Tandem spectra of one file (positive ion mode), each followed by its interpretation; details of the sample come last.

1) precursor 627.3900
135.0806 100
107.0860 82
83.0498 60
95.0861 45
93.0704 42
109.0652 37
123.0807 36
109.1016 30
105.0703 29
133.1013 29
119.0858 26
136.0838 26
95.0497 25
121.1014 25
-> Formula only (level 4): C37H54O8, [M+H]+. Eluted at 11.0 min.
Annotated peaks: 83.0498 C5H7O+ | 93.0704 C7H9+ | 95.0497 C6H7O+ | 95.0861 C7H11+ | 105.0703 C8H9+ | 107.0860 C8H11+ | 109.0652 C7H9O+ | 109.1016 C8H13+ | 119.0858 C9H11+ | 121.1014 C9H13+ | 123.0807 C8H11O+ | 133.1013 C10H13+ | 135.0806 C9H11O+

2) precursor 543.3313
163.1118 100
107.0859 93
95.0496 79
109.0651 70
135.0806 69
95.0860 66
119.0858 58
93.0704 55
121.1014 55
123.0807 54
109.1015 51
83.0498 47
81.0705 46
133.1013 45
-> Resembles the [M+H-2H2O]+ spectrum of Cucurbitacin IIb (CC(C)(O)CCC(=O)C(C)(O)C1C(O)CC2(C)C3CC=C4C(CC(O)C(O)C4(C)C)C3(C)C(=O)CC12C, m/z 485.3262); the precursor differs by +C2H2O2. 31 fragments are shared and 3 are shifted. That gives C32H47O7+. The formula is firmer than the structure. Eluted at 11.0 min.
Annotated peaks: 81.0705 C6H9+ | 83.0498 C5H7O+ | 93.0704 C7H9+ | 95.0496 C6H7O+ | 95.0860 C7H11+ | 107.0859 C8H11+ | 109.0651 C7H9O+ | 109.1015 C8H13+ | 119.0858 C9H11+ | 121.1014 C9H13+ | 123.0807 C8H11O+ | 133.1013 C10H13+ | 135.0806 C9H11O+ | 163.1118 C11H15O+

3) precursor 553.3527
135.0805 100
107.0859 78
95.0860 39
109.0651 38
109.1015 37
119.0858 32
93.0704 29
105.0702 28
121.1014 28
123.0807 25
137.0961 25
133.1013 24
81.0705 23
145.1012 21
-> The ion is C34H49O6+. Confidence 0.93. Eluted at 11.0 min.
Annotated peaks: 81.0705 C6H9+ | 93.0704 C7H9+ | 95.0860 C7H11+ | 105.0702 C8H9+ | 107.0859 C8H11+ | 109.0651 C7H9O+ | 109.1015 C8H13+ | 119.0858 C9H11+ | 121.1014 C9H13+ | 123.0807 C8H11O+ | 133.1013 C10H13+ | 135.0805 C9H11O+ | 137.0961 C9H13O+ | 145.1012 C11H13+

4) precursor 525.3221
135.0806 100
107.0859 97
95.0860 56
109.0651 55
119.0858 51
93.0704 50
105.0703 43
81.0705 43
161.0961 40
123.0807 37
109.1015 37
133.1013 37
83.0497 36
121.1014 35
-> Tentative composition C32H45O6+. Confidence 0.61. Eluted at 11.0 min.
Annotated peaks: 81.0705 C6H9+ | 83.0497 C5H7O+ | 93.0704 C7H9+ | 95.0860 C7H11+ | 105.0703 C8H9+ | 107.0859 C8H11+ | 109.0651 C7H9O+ | 109.1015 C8H13+ | 119.0858 C9H11+ | 121.1014 C9H13+ | 123.0807 C8H11O+ | 133.1013 C10H13+ | 135.0806 C9H11O+ | 161.0961 C11H13O+

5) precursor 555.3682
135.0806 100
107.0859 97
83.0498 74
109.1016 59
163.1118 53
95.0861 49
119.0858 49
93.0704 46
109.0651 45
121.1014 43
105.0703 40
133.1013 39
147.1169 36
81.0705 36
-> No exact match. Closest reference: Alisol C monoacetate, CC(=O)OC(CC(C)C1=C2CC(O)C3C4(C)CCC(=O)C(C)(C)C4CCC3(C)C2(C)CC1=O)C1OC1(C)C ([M+H]+ 529.3524), shifted by +26.0157 (+C2H2). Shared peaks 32, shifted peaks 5. Ion C34H51O6+, neutral C34H50O6. The link is tentative. Eluted at 11.1 min.
Annotated peaks: 81.0705 C6H9+ | 93.0704 C7H9+ | 95.0861 C7H11+ | 105.0703 C8H9+ | 107.0859 C8H11+ | 109.0651 C7H9O+ | 109.1016 C8H13+ | 119.0858 C9H11+ | 121.1014 C9H13+ | 133.1013 C10H13+ | 135.0806 C9H11O+ | 147.1169 C11H15+ | 163.1118 C11H15O+

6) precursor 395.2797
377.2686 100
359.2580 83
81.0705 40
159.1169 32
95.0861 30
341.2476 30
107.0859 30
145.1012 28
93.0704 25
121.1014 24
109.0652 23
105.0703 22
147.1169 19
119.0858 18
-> Tentative composition C23H39O5+. Confidence 0.64. Eluted at 11.1 min.
Annotated peaks: 81.0705 C6H9+ | 93.0704 C7H9+ | 95.0861 C7H11+ | 105.0703 C8H9+ | 107.0859 C8H11+ | 109.0652 C7H9O+ | 119.0858 C9H11+ | 121.1014 C9H13+ | 145.1012 C11H13+ | 147.1169 C11H15+ | 159.1169 C12H15+ | 341.2476 C23H33O2+ loss of 3 H2O | 359.2580 C23H35O3+ loss of 2 H2O | 377.2686 C23H37O4+ loss of H2O

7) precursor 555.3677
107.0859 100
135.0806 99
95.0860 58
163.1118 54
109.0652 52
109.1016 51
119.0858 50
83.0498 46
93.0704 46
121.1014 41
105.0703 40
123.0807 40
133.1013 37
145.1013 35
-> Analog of Alisol C monoacetate (CC(=O)OC(CC(C)C1=C2CC(O)C3C4(C)CCC(=O)C(C)(C)C4CCC3(C)C2(C)CC1=O)C1OC1(C)C); mass difference +26.0157, +C2H2. (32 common, 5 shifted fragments) Formula C34H50O6, [M+H]+. Probably C2H2 more (two carbons and a double bond); the site is not known. Treat the relationship as a lead only. Eluted at 11.1 min.
Annotated peaks: 93.0704 C7H9+ | 95.0860 C7H11+ | 105.0703 C8H9+ | 107.0859 C8H11+ | 109.0652 C7H9O+ | 109.1016 C8H13+ | 119.0858 C9H11+ | 121.1014 C9H13+ | 123.0807 C8H11O+ | 133.1013 C10H13+ | 135.0806 C9H11O+ | 145.1013 C11H13+ | 163.1118 C11H15O+

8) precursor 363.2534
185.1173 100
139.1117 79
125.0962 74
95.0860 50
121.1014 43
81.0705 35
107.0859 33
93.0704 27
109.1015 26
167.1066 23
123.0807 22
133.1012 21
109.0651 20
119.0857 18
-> The ion is best explained as C22H35O4+. Eluted at 11.1 min.
Annotated peaks: 81.0705 C6H9+ | 93.0704 C7H9+ | 95.0860 C7H11+ | 107.0859 C8H11+ | 109.0651 C7H9O+ | 109.1015 C8H13+ | 119.0857 C9H11+ | 121.1014 C9H13+ | 123.0807 C8H11O+ | 125.0962 C8H13O+ | 133.1012 C10H13+ | 139.1117 C9H15O+ | 167.1066 C10H15O2+ | 185.1173 C10H17O3+

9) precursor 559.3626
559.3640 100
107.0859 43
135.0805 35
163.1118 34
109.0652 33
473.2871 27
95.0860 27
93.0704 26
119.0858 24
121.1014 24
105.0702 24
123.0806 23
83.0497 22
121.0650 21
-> Tentative composition C33H51O7+. Another ion of the same compound would help confirm this. Confidence 0.72. Eluted at 11.2 min.
Annotated peaks: 83.0497 C5H7O+ | 93.0704 C7H9+ | 95.0860 C7H11+ | 105.0702 C8H9+ | 107.0859 C8H11+ | 109.0652 C7H9O+ | 119.0858 C9H11+ | 121.0650 C8H9O+ | 121.1014 C9H13+ | 123.0806 C8H11O+ | 135.0805 C9H11O+ | 163.1118 C11H15O+ | 559.3640 C33H51O7+ precursor

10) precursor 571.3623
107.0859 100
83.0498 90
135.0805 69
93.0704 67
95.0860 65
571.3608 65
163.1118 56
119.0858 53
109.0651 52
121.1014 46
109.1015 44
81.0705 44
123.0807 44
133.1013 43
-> The ion is C34H51O7+. Confidence 1.00. Eluted at 11.3 min.
Annotated peaks: 81.0705 C6H9+ | 83.0498 C5H7O+ | 93.0704 C7H9+ | 95.0860 C7H11+ | 107.0859 C8H11+ | 109.0651 C7H9O+ | 109.1015 C8H13+ | 119.0858 C9H11+ | 121.1014 C9H13+ | 123.0807 C8H11O+ | 133.1013 C10H13+ | 135.0805 C9H11O+ | 163.1118 C11H15O+ | 571.3608 C34H51O7+ precursor

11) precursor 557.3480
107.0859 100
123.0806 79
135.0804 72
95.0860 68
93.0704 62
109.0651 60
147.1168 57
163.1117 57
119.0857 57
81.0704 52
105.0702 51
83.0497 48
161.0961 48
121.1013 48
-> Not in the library, but it fragments like carbenoxolone (CC1(C(=O)O)CCC2(C)CCC3(C)C(=CC(=O)C4C5(C)CCC(OC(=O)CCC(=O)O)C(C)(C)C5CCC43C)C2C1) offset by -14.0157 = -CH2. 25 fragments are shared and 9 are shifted. Ion C33H49O7+, neutral C33H48O7. The formula is firmer than the structure. Eluted at 11.3 min.
Annotated peaks: 81.0704 C6H9+ | 83.0497 C5H7O+ | 93.0704 C7H9+ | 95.0860 C7H11+ | 105.0702 C8H9+ | 107.0859 C8H11+ | 109.0651 C7H9O+ | 119.0857 C9H11+ | 121.1013 C9H13+ | 123.0806 C8H11O+ | 135.0804 C9H11O+ | 147.1168 C11H15+ | 161.0961 C11H13O+ | 163.1117 C11H15O+

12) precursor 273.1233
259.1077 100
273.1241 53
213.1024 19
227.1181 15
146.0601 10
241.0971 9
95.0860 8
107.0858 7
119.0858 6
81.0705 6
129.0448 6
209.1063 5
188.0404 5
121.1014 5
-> The ion is C15H17N2O3+. Confidence 0.99. Eluted at 11.3 min.
Chance of each structure for C15H16N2O3 [M+H]+: 3-methyl-2-(quinoline-2-carbonylamino)butanoic acid, CC(C)C(NC(=O)c1ccc2ccccc2n1)C(=O)O: 0.19 | none of these: 0.81
Annotated peaks: 81.0705 C6H9+ | 95.0860 C7H11+ | 107.0858 C8H11+ | 119.0858 C9H11+ | 121.1014 C9H13+ | 129.0448 C8H5N2+ | 146.0601 C9H8NO+ | 213.1024 C13H13N2O+ loss of C2H4O2 | 227.1181 C14H15N2O+ loss of CH2O2 | 241.0971 C14H13N2O2+ loss of CH4O | 259.1077 C14H15N2O3+ loss of CH2 | 273.1241 C15H17N2O3+ precursor

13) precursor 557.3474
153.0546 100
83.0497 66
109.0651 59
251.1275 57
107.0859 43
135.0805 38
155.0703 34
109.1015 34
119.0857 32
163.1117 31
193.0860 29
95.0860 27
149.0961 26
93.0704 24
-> Likely formula C33H48O7 ([M+H]+, ion C33H49O7+). Confidence 0.77. Eluted at 11.4 min.
Chance of each structure for C33H48O7 [M+H]+: Kazusamycin, CCC(C=CC1OC(=O)C=CC1C)=CC(C)CC=CC(C)=CC(CO)C(=O)C(C)C(O)C(C)CC(C)=CC(=O)O: 0.10 | none of these: 0.90
Annotated peaks: 83.0497 C5H7O+ | 93.0704 C7H9+ | 95.0860 C7H11+ | 107.0859 C8H11+ | 109.0651 C7H9O+ | 109.1015 C8H13+ | 119.0857 C9H11+ | 135.0805 C9H11O+ | 149.0961 C10H13O+ | 153.0546 C8H9O3+ | 155.0703 C8H11O3+ | 163.1117 C11H15O+ | 193.0860 C11H13O3+ | 251.1275 C14H19O4+

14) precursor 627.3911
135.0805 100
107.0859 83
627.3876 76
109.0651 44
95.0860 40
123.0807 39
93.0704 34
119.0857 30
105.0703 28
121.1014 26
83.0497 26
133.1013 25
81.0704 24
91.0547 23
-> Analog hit: carbenoxolone | CC1(C(=O)O)CCC2(C)CCC3(C)C(=CC(=O)C4C5(C)CCC(OC(=O)CCC(=O)O)C(C)(C)C5CCC43C)C2C1 | [M+H]+ | delta +56.0262 | +C3H4O. (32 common, 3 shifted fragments) Formula C37H54O8, [M+H]+. The formula is firmer than the structure. Eluted at 11.4 min.
Annotated peaks: 81.0704 C6H9+ | 83.0497 C5H7O+ | 91.0547 C7H7+ | 93.0704 C7H9+ | 95.0860 C7H11+ | 105.0703 C8H9+ | 107.0859 C8H11+ | 109.0651 C7H9O+ | 119.0857 C9H11+ | 121.1014 C9H13+ | 123.0807 C8H11O+ | 133.1013 C10H13+ | 135.0805 C9H11O+ | 627.3876 C37H55O8+ precursor

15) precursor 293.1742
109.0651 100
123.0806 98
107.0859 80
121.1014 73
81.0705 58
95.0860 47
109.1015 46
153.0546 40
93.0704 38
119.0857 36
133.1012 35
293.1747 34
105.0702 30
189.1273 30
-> The ion is C17H25O4+. Confidence 0.99. Eluted at 11.4 min.
Annotated peaks: 81.0705 C6H9+ | 93.0704 C7H9+ | 95.0860 C7H11+ | 105.0702 C8H9+ | 107.0859 C8H11+ | 109.0651 C7H9O+ | 109.1015 C8H13+ | 119.0857 C9H11+ | 121.1014 C9H13+ | 123.0806 C8H11O+ | 133.1012 C10H13+ | 153.0546 C8H9O3+ | 189.1273 C13H17O+ | 293.1747 C17H25O4+ precursor

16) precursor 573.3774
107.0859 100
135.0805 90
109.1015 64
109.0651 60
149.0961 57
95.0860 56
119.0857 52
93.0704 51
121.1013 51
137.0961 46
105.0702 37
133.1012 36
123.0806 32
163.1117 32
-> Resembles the [M+H-H2O]+ spectrum of alisol A 24-acetate (CC(=O)OC(C(O)CC(C)C1=C2CC(O)C3C4(C)CCC(=O)C(C)(C)C4CCC3(C)C2(C)CC1)C(C)(C)O, m/z 515.3731); the precursor differs by +C2H2O2. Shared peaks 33, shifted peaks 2. Ion formula C34H53O7+. The link is tentative. Eluted at 11.5 min.
Annotated peaks: 93.0704 C7H9+ | 95.0860 C7H11+ | 105.0702 C8H9+ | 107.0859 C8H11+ | 109.0651 C7H9O+ | 109.1015 C8H13+ | 119.0857 C9H11+ | 121.1013 C9H13+ | 123.0806 C8H11O+ | 133.1012 C10H13+ | 135.0805 C9H11O+ | 137.0961 C9H13O+ | 149.0961 C10H13O+ | 163.1117 C11H15O+

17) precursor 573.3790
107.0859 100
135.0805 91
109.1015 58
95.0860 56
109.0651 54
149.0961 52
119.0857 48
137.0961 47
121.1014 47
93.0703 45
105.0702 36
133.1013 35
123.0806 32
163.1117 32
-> Level 3: related to the [M+H-H2O]+ ion of alisol A 24-acetate, CC(=O)OC(C(O)CC(C)C1=C2CC(O)C3C4(C)CCC(=O)C(C)(C)C4CCC3(C)C2(C)CC1)C(C)(C)O, with +C2H2O2 (+58.0055 Da). 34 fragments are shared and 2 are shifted. Ion formula C34H53O7+. Treat the relationship as a lead only. Eluted at 11.5 min.
Annotated peaks: 93.0703 C7H9+ | 95.0860 C7H11+ | 105.0702 C8H9+ | 107.0859 C8H11+ | 109.0651 C7H9O+ | 109.1015 C8H13+ | 119.0857 C9H11+ | 121.1014 C9H13+ | 123.0806 C8H11O+ | 133.1013 C10H13+ | 135.0805 C9H11O+ | 137.0961 C9H13O+ | 149.0961 C10H13O+ | 163.1117 C11H15O+

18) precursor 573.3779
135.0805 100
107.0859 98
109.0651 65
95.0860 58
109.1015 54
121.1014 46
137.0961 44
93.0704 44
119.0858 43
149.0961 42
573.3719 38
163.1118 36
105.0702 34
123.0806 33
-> The ion is C34H53O7+. Confidence 0.99. Eluted at 11.5 min.
Annotated peaks: 93.0704 C7H9+ | 95.0860 C7H11+ | 105.0702 C8H9+ | 107.0859 C8H11+ | 109.0651 C7H9O+ | 109.1015 C8H13+ | 119.0858 C9H11+ | 121.1014 C9H13+ | 123.0806 C8H11O+ | 135.0805 C9H11O+ | 137.0961 C9H13O+ | 149.0961 C10H13O+ | 163.1118 C11H15O+

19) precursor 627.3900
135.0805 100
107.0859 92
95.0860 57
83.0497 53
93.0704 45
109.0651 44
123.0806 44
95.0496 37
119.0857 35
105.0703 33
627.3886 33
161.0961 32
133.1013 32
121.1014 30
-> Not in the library, but it fragments like carbenoxolone (CC1(C(=O)O)CCC2(C)CCC3(C)C(=CC(=O)C4C5(C)CCC(OC(=O)CCC(=O)O)C(C)(C)C5CCC43C)C2C1) offset by +56.0262 = +C3H4O. (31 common, 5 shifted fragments) Formula C37H54O8, [M+H]+. The scaffold is a hypothesis. Eluted at 11.5 min.
Annotated peaks: 83.0497 C5H7O+ | 93.0704 C7H9+ | 95.0496 C6H7O+ | 95.0860 C7H11+ | 105.0703 C8H9+ | 107.0859 C8H11+ | 109.0651 C7H9O+ | 119.0857 C9H11+ | 121.1014 C9H13+ | 123.0806 C8H11O+ | 133.1013 C10H13+ | 135.0805 C9H11O+ | 161.0961 C11H13O+ | 627.3886 C37H55O8+ precursor

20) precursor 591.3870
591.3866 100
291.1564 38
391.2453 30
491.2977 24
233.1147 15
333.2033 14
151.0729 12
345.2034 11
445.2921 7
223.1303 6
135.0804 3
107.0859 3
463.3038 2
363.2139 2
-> Likely formula C32H56O8 ([M+Na]+, ion C32H56NaO8+). Confidence 0.98. Eluted at 11.6 min.
Annotated peaks: 107.0859 C8H11+ | 135.0804 C9H11O+ | 151.0729 C7H12NaO2+ | 223.1303 C11H20NaO3+ | 233.1147 C12H18NaO3+ | 291.1564 C15H24NaO4+ | 333.2033 C18H30NaO4+ | 345.2034 C19H30NaO4+ | 363.2139 C19H32NaO5+ | 391.2453 C21H36NaO5+ | 445.2921 C25H42NaO5+ | 463.3038 C25H44NaO6+ | 491.2977 C26H44NaO7+ | 591.3866 C32H56NaO8+ precursor

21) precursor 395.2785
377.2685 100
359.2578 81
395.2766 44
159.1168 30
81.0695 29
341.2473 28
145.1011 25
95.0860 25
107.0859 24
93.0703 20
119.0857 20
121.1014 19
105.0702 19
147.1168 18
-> Tentative composition C23H39O5+. Confidence 0.64. Eluted at 11.6 min.
Annotated peaks: 81.0695 C6H9+ | 93.0703 C7H9+ | 95.0860 C7H11+ | 105.0702 C8H9+ | 107.0859 C8H11+ | 119.0857 C9H11+ | 121.1014 C9H13+ | 145.1011 C11H13+ | 147.1168 C11H15+ | 159.1168 C12H15+ | 341.2473 C23H33O2+ loss of 3 H2O | 359.2578 C23H35O3+ loss of 2 H2O | 377.2685 C23H37O4+ loss of H2O | 395.2766 C23H39O5+ precursor

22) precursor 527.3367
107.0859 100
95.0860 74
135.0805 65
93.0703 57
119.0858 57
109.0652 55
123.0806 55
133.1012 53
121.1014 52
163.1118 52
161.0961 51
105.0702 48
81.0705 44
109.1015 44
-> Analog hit: Cucurbitacin IIb | CC(C)(O)CCC(=O)C(C)(O)C1C(O)CC2(C)C3CC=C4C(CC(O)C(O)C4(C)C)C3(C)C(=O)CC12C | [M+H-2H2O]+ | delta +42.0106 | +C2H2O. 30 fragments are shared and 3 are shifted. Ion formula C32H47O6+. Treat the relationship as a lead only. Eluted at 11.6 min.
Annotated peaks: 81.0705 C6H9+ | 93.0703 C7H9+ | 95.0860 C7H11+ | 105.0702 C8H9+ | 107.0859 C8H11+ | 109.0652 C7H9O+ | 109.1015 C8H13+ | 119.0858 C9H11+ | 121.1014 C9H13+ | 123.0806 C8H11O+ | 133.1012 C10H13+ | 135.0805 C9H11O+ | 161.0961 C11H13O+ | 163.1118 C11H15O+

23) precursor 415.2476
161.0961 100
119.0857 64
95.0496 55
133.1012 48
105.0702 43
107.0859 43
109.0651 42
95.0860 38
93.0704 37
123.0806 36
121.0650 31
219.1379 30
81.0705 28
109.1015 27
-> The ion is C25H35O5+. Confidence 0.98. Eluted at 11.7 min.
Annotated peaks: 81.0705 C6H9+ | 93.0704 C7H9+ | 95.0496 C6H7O+ | 95.0860 C7H11+ | 105.0702 C8H9+ | 107.0859 C8H11+ | 109.0651 C7H9O+ | 109.1015 C8H13+ | 119.0857 C9H11+ | 121.0650 C8H9O+ | 123.0806 C8H11O+ | 133.1012 C10H13+ | 161.0961 C11H13O+ | 219.1379 C14H19O2+

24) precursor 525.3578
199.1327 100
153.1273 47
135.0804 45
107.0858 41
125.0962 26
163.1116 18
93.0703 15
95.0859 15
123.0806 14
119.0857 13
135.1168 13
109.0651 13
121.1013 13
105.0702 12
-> The ion is C33H49O5+. Confidence 0.99. Eluted at 11.7 min.
Annotated peaks: 93.0703 C7H9+ | 95.0859 C7H11+ | 105.0702 C8H9+ | 107.0858 C8H11+ | 109.0651 C7H9O+ | 119.0857 C9H11+ | 121.1013 C9H13+ | 123.0806 C8H11O+ | 125.0962 C8H13O+ | 135.0804 C9H11O+ | 135.1168 C10H15+ | 153.1273 C10H17O+ | 163.1116 C11H15O+ | 199.1327 C11H19O3+

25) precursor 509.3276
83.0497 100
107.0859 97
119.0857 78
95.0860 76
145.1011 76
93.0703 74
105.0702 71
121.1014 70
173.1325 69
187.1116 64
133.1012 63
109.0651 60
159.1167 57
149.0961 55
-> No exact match. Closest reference: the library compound, C#CCOC(=O)C1(C)CCC2(C)CCC3(C)C(=C2C1)CC(=O)C1C2(C)CCC(OC(C)=O)C(C)(C)C2CCC13C ([M+H]+ 551.3731), shifted by -42.0470 (-C3H6). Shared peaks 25, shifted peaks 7. Ion C32H45O5+, neutral C32H44O5. The scaffold is a hypothesis. Eluted at 11.7 min.
Annotated peaks: 83.0497 C5H7O+ | 93.0703 C7H9+ | 95.0860 C7H11+ | 105.0702 C8H9+ | 107.0859 C8H11+ | 109.0651 C7H9O+ | 119.0857 C9H11+ | 121.1014 C9H13+ | 133.1012 C10H13+ | 145.1011 C11H13+ | 149.0961 C10H13O+ | 159.1167 C12H15+ | 173.1325 C13H17+

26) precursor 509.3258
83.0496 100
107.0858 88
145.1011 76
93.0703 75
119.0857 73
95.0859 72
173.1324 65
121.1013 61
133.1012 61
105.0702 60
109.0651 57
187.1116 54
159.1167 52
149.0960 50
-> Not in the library, but it fragments like a known compound (C#CCOC(=O)C1(C)CCC2(C)CCC3(C)C(=C2C1)CC(=O)C1C2(C)CCC(OC(C)=O)C(C)(C)C2CCC13C) offset by -42.0470 = -C3H6. (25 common, 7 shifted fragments) So [M+H]+ of C32H44O5. The formula is firmer than the structure. Eluted at 11.7 min.
Annotated peaks: 83.0496 C5H7O+ | 93.0703 C7H9+ | 95.0859 C7H11+ | 105.0702 C8H9+ | 107.0858 C8H11+ | 109.0651 C7H9O+ | 119.0857 C9H11+ | 121.1013 C9H13+ | 133.1012 C10H13+ | 145.1011 C11H13+ | 149.0960 C10H13O+ | 159.1167 C12H15+ | 173.1324 C13H17+

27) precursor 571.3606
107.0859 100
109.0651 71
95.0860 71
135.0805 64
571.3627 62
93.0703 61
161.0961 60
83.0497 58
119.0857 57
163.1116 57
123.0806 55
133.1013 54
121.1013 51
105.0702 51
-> Likely formula C34H50O7 ([M+H]+, ion C34H51O7+). Confidence 0.99. Eluted at 11.8 min.
Chance of each structure for C34H50O7 [M+H]+: carbenoxolone, CC1(C(=O)O)CCC2(C)CCC3(C)C(=CC(=O)C4C5(C)CCC(OC(=O)CCC(=O)O)C(C)(C)C5CCC43C)C2C1: 0.19 | none of these: 0.81
Annotated peaks: 83.0497 C5H7O+ | 93.0703 C7H9+ | 95.0860 C7H11+ | 105.0702 C8H9+ | 107.0859 C8H11+ | 109.0651 C7H9O+ | 119.0857 C9H11+ | 121.1013 C9H13+ | 123.0806 C8H11O+ | 133.1013 C10H13+ | 135.0805 C9H11O+ | 161.0961 C11H13O+ | 163.1116 C11H15O+ | 571.3627 C34H51O7+ precursor

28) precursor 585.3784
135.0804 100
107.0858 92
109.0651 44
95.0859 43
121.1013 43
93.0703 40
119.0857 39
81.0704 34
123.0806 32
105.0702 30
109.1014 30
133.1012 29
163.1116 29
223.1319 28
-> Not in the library, but it fragments like Alisol C monoacetate (CC(=O)OC(CC(C)C1=C2CC(O)C3C4(C)CCC(=O)C(C)(C)C4CCC3(C)C2(C)CC1=O)C1OC1(C)C) offset by +56.0262 = +C3H4O. 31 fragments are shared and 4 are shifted. So [M+H]+ of C35H52O7. The scaffold is a hypothesis. Eluted at 11.8 min.
Annotated peaks: 81.0704 C6H9+ | 93.0703 C7H9+ | 95.0859 C7H11+ | 105.0702 C8H9+ | 107.0858 C8H11+ | 109.0651 C7H9O+ | 109.1014 C8H13+ | 119.0857 C9H11+ | 121.1013 C9H13+ | 123.0806 C8H11O+ | 133.1012 C10H13+ | 135.0804 C9H11O+ | 163.1116 C11H15O+

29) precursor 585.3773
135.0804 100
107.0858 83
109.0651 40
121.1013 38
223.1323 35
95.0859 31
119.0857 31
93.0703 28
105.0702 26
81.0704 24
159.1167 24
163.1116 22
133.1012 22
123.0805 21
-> The ion is C35H53O7+. Confidence 0.98. Eluted at 11.8 min.
Annotated peaks: 81.0704 C6H9+ | 93.0703 C7H9+ | 95.0859 C7H11+ | 105.0702 C8H9+ | 107.0858 C8H11+ | 109.0651 C7H9O+ | 119.0857 C9H11+ | 121.1013 C9H13+ | 123.0805 C8H11O+ | 133.1012 C10H13+ | 135.0804 C9H11O+ | 159.1167 C12H15+ | 163.1116 C11H15O+

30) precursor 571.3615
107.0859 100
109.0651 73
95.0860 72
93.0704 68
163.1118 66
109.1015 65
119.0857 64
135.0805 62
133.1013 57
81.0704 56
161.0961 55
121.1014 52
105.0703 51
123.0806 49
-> Likely formula C34H50O7 ([M+H]+, ion C34H51O7+). Confidence 0.98. Eluted at 11.9 min.
Chance of each structure for C34H50O7 [M+H]+: carbenoxolone, CC1(C(=O)O)CCC2(C)CCC3(C)C(=CC(=O)C4C5(C)CCC(OC(=O)CCC(=O)O)C(C)(C)C5CCC43C)C2C1: 0.19 | none of these: 0.81
Annotated peaks: 81.0704 C6H9+ | 93.0704 C7H9+ | 95.0860 C7H11+ | 105.0703 C8H9+ | 107.0859 C8H11+ | 109.0651 C7H9O+ | 109.1015 C8H13+ | 119.0857 C9H11+ | 121.1014 C9H13+ | 123.0806 C8H11O+ | 133.1013 C10H13+ | 135.0805 C9H11O+ | 161.0961 C11H13O+ | 163.1118 C11H15O+

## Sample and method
Organism: Streptomyces scabies
Instrument: Q Exactive
Study design: Streptomyces species, including clavulanic acid producers, were grown on solid media and extracted with methanol (M) or PBS. Extracts were compared by untargeted LC-MS/MS to link metabolites to biosynthetic gene clusters. Runs include overexpression and knockout strains versus wild type, several media, environmental samples, media controls and blanks.
Extract: methanol
Medium: YMS
Genotype: knockout
Title: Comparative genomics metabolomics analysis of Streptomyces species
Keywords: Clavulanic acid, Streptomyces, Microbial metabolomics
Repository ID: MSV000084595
